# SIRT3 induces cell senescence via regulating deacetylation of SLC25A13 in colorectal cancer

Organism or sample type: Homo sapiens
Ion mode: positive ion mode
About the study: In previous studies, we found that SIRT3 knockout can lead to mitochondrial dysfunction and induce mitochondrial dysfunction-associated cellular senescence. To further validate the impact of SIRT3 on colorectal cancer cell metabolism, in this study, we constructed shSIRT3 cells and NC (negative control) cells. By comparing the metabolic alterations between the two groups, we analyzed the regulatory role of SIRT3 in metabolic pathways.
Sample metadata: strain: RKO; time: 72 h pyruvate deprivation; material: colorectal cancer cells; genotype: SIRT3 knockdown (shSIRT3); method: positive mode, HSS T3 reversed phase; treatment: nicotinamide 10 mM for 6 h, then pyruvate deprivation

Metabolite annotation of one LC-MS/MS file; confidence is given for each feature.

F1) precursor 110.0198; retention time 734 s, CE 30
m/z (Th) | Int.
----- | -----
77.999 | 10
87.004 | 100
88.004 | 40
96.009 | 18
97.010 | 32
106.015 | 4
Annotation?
Unknown.

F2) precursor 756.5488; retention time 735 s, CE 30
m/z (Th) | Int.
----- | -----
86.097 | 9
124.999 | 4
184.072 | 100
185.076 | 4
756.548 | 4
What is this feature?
Fragments: 184.072 C5H15NO4P+, 124.999 C2H6O4P+, 86.097 C5H12N+. Lipid: PC 34:3 (C42H78NO8P, [M+H]+). Sum composition; the individual chains are not resolved.

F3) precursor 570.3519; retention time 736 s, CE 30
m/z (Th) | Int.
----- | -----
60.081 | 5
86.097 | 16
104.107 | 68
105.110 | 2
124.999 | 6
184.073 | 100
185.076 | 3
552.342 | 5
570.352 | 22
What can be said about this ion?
Main product ions: 552.342 C30H51NO6P+, 184.073 C5H15NO4P+, 124.999 C2H6O4P+, 104.107 C5H14NO+, 86.097 C5H12N+, 60.081 C3H10N+. lysophosphatidylcholine; LPC 22:5; C30H52NO7P; [M+H]+. Double-bond position and branching are not determined.

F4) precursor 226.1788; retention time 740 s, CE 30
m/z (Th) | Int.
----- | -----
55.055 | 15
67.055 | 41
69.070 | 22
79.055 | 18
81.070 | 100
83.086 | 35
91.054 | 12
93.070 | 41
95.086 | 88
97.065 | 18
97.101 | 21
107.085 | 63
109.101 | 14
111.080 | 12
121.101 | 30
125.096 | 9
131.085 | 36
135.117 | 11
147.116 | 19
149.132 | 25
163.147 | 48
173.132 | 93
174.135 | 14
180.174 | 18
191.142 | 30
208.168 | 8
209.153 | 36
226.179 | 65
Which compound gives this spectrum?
Fragment formulas: 173.132 C13H17+, 107.085 C8H11+, 95.086 C7H11+, 81.070 C6H9+. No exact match. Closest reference: Brassylic acid, O=C(O)CCCCCCCCCCCC(=O)O ([M+H-H2O]+ 227.1642), shifted by -0.9840 (+HN -O). That gives C13H24NO2+. Reads as O replaced by NH (such as acid to amide). The formula is firmer than the structure.

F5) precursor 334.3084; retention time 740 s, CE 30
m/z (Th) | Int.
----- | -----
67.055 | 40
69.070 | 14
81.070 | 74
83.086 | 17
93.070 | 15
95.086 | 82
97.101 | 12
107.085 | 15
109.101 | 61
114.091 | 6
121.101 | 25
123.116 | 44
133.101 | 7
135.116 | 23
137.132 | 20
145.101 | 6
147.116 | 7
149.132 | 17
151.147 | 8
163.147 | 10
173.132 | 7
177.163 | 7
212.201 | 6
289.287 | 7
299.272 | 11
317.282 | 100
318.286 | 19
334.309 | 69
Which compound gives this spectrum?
Main product ions: 317.282 C22H37O+, 109.101 C8H13+, 95.086 C7H11+, 81.070 C6H9+. Ion formula C22H40NO+; adduct and structure open.

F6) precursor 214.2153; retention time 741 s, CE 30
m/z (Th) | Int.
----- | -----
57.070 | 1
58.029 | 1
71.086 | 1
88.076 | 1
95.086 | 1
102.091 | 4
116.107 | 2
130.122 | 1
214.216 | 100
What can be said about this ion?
Peaks explained: 116.107 C6H14NO+, 102.091 C5H12NO+, 88.076 C4H10NO+. Ion formula C13H28NO+; adduct and structure open.

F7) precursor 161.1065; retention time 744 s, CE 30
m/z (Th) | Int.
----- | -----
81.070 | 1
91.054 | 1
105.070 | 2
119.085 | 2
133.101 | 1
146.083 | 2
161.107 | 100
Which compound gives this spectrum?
Fragment formulas: 119.085 C9H11+, 105.070 C8H9+, 91.054 C7H7+, 81.070 C6H9+. Ion formula C10H13N2+; adduct and structure open.

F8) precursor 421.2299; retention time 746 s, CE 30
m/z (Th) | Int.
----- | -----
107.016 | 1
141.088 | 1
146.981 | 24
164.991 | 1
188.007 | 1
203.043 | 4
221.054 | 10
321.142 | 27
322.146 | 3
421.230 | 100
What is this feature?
Assigned ions: 321.142 C12H27NaO6P+, 221.054 C6H15NaO5P+, 146.981 C2H5NaO4P+. Likely formula C18H39O7P ([M+Na]+, ion C18H39NaO7P+).
Chance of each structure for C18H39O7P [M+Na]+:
  Tri(butoxyethyl)phosphate, CCCCOCCOP(=O)(OCCOCCCC)OCCOCCCC 0.17
  none of these 0.83

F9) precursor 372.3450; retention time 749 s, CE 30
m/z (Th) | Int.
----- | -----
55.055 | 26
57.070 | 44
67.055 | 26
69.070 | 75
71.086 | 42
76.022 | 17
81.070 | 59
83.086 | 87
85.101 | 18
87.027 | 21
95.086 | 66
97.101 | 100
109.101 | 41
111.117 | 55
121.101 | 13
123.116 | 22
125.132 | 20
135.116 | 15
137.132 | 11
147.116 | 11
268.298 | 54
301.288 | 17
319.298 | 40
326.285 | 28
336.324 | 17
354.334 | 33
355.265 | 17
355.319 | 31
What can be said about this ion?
Fragment formulas: 97.101 C7H13+, 83.086 C6H11+, 69.070 C5H9+. Ion formula C22H46NO3+; adduct and structure open.

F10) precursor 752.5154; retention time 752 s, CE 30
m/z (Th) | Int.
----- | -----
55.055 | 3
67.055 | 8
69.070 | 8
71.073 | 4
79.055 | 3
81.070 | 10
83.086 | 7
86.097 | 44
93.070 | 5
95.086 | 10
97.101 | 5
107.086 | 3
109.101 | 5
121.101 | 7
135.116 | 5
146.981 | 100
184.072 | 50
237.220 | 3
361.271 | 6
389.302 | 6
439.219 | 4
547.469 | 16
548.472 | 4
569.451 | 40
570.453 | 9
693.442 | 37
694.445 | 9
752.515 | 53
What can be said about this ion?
Assigned ions: 547.469 C33H64NaO4+, 146.981 C2H5NaO4P+, 86.097 C5H12N+. Ion formula C40H76NNaO8P+; adduct and structure open.

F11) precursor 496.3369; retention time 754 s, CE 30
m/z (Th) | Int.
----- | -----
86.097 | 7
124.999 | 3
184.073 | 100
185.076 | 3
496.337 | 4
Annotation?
Ion formula C24H51NO7P+; adduct and structure open.

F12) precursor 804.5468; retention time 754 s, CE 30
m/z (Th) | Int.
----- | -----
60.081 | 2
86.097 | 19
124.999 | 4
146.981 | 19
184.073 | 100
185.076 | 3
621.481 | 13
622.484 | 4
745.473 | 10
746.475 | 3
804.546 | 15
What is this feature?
Fragment formulas: 184.073 C5H15NO4P+, 86.097 C5H12N+. Lipid PC 38:7 (C46H78NO8P, [M+H]+); chains and positions are not fixed.

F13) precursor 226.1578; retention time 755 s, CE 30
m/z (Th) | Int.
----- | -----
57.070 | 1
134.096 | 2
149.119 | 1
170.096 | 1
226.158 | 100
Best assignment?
Main product ions: 170.096 C12H12N+, 134.096 C9H12N+. Ion formula C16H20N+; adduct and structure open.

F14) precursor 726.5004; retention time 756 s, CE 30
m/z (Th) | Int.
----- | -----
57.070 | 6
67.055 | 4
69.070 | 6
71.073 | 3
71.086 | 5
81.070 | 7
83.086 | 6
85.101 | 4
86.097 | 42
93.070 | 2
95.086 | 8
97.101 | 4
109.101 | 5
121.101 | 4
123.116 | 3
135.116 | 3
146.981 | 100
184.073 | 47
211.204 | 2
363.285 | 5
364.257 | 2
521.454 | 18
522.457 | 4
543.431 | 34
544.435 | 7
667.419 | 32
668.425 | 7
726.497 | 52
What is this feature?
Peaks explained: 146.981 C2H5NaO4P+, 95.086 C7H11+, 86.097 C5H12N+, 81.070 C6H9+. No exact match. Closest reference: PC 34:1 ([M+Na]+ 782.5670), shifted by -56.0626 (-C4H8). Likely C38H74NO8P, observed as [M+Na]+. Suggests C4H8 fewer (shorter chain). The link is tentative.

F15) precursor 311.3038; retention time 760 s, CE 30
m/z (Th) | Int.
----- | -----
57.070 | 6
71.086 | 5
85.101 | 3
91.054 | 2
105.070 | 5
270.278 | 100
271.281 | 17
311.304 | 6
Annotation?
Ion formula probably C19H39N2O+. This ion alone may not settle the call.

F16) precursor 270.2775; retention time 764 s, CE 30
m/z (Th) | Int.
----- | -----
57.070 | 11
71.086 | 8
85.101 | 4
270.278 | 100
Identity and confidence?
Fragment formulas: 85.101 C6H13+, 71.086 C5H11+, 57.070 C4H9+. Ion formula C17H36NO+; adduct and structure open.

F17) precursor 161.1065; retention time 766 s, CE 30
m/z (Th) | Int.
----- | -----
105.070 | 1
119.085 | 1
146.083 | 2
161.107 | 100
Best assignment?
Fragment formulas: 119.085 C9H11+, 105.070 C8H9+. Ion formula C10H13N2+; adduct and structure open.

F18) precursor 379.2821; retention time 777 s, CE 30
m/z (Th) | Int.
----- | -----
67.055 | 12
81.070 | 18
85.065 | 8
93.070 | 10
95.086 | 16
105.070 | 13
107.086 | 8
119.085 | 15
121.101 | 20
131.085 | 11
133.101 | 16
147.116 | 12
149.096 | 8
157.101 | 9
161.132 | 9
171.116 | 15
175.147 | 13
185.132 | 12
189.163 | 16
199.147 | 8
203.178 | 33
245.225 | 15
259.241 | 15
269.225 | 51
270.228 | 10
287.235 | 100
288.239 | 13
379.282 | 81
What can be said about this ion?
Main product ions: 287.235 C20H31O+, 269.225 C20H29+, 203.178 C15H23+, 121.101 C9H13+. Ion formula C23H39O4+; adduct and structure open.

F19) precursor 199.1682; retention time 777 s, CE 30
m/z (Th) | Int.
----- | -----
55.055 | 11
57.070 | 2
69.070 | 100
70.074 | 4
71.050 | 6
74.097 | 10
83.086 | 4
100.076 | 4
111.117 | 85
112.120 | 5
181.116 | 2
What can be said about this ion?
Fragment formulas: 111.117 C8H15+, 83.086 C6H11+, 71.050 C4H7O+, 69.070 C5H9+, 55.055 C4H7+. Ion formula C12H23O2+; adduct and structure open.
Chance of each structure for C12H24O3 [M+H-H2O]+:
  CC(C)C(=O)OCC(C)(C)C(O)C(C)C 0.16
  none of these 0.84

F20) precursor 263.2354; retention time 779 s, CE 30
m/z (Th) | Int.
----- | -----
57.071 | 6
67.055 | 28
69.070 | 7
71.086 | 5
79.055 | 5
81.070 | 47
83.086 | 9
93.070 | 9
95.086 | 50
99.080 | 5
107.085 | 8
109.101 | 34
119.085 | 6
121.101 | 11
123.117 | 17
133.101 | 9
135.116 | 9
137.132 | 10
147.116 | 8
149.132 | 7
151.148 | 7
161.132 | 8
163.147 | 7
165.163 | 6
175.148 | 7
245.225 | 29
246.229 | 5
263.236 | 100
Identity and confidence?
Assigned ions: 245.225 C18H29+, 123.117 C9H15+, 109.101 C8H13+, 95.086 C7H11+, 81.070 C6H9+, 67.055 C5H7+. Ion formula C18H31O+; adduct and structure open.

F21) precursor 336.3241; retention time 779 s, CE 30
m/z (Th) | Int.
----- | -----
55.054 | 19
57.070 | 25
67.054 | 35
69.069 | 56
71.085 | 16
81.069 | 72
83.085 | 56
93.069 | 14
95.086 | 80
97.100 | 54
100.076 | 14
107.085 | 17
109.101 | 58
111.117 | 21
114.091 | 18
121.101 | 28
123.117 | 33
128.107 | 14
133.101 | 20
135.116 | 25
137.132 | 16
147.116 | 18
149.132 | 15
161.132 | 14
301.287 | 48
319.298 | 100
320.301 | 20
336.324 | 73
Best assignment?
Main product ions: 319.298 C22H39O+, 95.086 C7H11+. Likely formula C22H41NO ([M+H]+, ion C22H42NO+).

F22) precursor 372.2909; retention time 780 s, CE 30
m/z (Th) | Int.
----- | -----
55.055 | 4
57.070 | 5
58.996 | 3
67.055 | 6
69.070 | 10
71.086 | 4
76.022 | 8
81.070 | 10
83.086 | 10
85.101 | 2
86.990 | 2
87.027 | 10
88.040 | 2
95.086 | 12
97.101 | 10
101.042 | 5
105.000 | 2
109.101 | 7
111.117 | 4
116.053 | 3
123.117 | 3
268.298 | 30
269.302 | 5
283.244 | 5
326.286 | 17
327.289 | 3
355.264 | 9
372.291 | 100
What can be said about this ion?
Peaks explained: 326.286 C20H40NS+, 268.298 C18H38N+, 95.086 C7H11+, 81.070 C6H9+. Likely formula C21H41NO2S ([M+H]+, ion C21H42NO2S+).
Chance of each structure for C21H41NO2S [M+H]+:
  CCCCCCCCCCCCCCCCCC1NC(C(=O)O)CS1 (in silico) 0.20
  none of these 0.80
